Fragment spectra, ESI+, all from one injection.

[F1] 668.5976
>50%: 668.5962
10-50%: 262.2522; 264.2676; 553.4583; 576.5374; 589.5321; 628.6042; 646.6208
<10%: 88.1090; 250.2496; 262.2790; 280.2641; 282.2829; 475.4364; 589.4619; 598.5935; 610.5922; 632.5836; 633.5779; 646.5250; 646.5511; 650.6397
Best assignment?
Likely formula C42H79NO3 ([M+Na]+, ion C42H79NNaO3+). Confidence 0.93. It comes off at 493 s.
Annotated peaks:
  250.2496 C15H33NNa+
  553.4583 C35H62NaO3+
  668.5962 C42H79NNaO3+ precursor

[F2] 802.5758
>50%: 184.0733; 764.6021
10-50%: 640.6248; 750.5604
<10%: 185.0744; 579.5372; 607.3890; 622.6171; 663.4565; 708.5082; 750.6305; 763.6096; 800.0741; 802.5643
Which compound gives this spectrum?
Composition C45H82NNaO7P+; not identified further. This ion alone may not settle the call. Confidence 0.93. It comes off at 464 s.
Annotated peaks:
  622.6171 C40H80NO3+
  802.5643 C45H82NNaO7P+ precursor

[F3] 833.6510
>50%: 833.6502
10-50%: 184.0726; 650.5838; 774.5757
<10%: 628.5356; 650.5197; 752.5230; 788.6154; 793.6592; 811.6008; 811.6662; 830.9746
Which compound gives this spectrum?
[M+Na]+ of SM 42:3;O2, C47H91N2O6P. Confidence 0.94. It comes off at 445 s.
Annotated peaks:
  774.5757 C44H82NNaO6P+ loss of C3H9N
  833.6502 C47H91N2NaO6P+ precursor

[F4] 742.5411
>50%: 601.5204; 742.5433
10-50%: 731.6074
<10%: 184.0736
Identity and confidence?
Composition C41H77NO8P+; not identified further. Confidence 0.94. It comes off at 395 s.
Annotated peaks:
  184.0736 C5H15NO4P+
  601.5204 C39H69O4+
  742.5433 C41H77NO8P+ precursor

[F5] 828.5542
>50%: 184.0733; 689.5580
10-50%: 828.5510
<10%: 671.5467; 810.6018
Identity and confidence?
Fragments are those of a phosphatidylcholine. Mass fits PC 40:9, C48H78NO8P, as [M+H]+. It comes off at 332 s.
Annotated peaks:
  184.0733 C5H15NO4P+
  828.5510 C48H79NO8P+ precursor

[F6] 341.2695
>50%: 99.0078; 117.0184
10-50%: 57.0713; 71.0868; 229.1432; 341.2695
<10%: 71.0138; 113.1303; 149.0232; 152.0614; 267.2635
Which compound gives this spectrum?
Composition C20H37O4+; not identified further. Confidence 1.00. It comes off at 210 s.
Annotated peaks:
  71.0868 C5H11+
  99.0078 C4H3O3+
  117.0184 C4H5O4+
  229.1432 C12H21O4+
  341.2695 C20H37O4+ precursor

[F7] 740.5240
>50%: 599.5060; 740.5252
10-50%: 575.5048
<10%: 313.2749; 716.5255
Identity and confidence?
Level 3: PE 36:4 | C41H74NO8P | [M+H]+. It comes off at 387 s.
Annotated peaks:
  313.2749 C19H37O3+
  575.5048 C37H67O4+
  599.5060 C39H67O4+
  740.5252 C41H75NO8P+ precursor

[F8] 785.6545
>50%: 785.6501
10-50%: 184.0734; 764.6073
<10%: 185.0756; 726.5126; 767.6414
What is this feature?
[M+H]+ of SM 40:2;O2, C45H89N2O6P (rule-based lipid annotation). It comes off at 442 s.
Annotated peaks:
  184.0734 C5H15NO4P+
  785.6501 C45H90N2O6P+ precursor

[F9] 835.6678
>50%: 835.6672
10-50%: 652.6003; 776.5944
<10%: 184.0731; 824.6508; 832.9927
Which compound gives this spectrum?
[M+Na]+ of SM 42:2;O2, C47H93N2O6P. Confidence 0.98. It comes off at 470 s.
Annotated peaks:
  776.5944 C44H84NNaO6P+ loss of C3H9N
  835.6672 C47H93N2NaO6P+ precursor

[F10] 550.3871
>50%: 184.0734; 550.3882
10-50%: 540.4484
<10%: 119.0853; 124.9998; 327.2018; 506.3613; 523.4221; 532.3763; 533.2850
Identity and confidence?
[M+H]+ of LPC 20:1, C28H56NO7P. Confidence 0.91. It comes off at 142 s.
Annotated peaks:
  119.0853 C9H11+
  184.0734 C5H15NO4P+
  532.3763 C28H55NO6P+ loss of H2O
  550.3882 C28H57NO7P+ precursor

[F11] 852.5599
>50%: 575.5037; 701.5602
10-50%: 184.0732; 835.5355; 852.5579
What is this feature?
Composition C43H83NO13P+; not identified further. Confidence 0.92. It comes off at 317 s.
Annotated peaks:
  184.0732 C5H15NO4P+
  575.5037 C37H67O4+
  701.5602 C40H77O9+
  835.5355 C43H80O13P+ loss of NH3
  852.5579 C43H83NO13P+ precursor

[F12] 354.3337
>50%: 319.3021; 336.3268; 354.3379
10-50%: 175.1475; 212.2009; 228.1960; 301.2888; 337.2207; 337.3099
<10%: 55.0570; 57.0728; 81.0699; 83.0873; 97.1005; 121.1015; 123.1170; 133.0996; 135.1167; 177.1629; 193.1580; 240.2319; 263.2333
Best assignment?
Composition C22H44NO2+; not identified further. Confidence 1.00. It comes off at 164 s.
Annotated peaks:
  81.0699 C6H9+
  97.1005 C7H13+
  121.1015 C9H13+
  123.1170 C9H15+
  135.1167 C10H15+
  175.1475 C13H19+
  177.1629 C13H21+
  193.1580 C13H21O+
  212.2009 C13H26NO+
  228.1960 C13H26NO2+
  240.2319 C15H30NO+
  301.2888 C22H37+ loss of 2 H2O + NH3
  319.3021 C22H39O+ loss of H2O + NH3
  336.3268 C22H42NO+ loss of H2O
  337.3099 C22H41O2+ loss of NH3
  354.3379 C22H44NO2+ precursor

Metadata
Source: Mus musculus
Treatment: maternal Mediterranean high-fat diet, no BPA
Time: 10 months
Material: plasma
Data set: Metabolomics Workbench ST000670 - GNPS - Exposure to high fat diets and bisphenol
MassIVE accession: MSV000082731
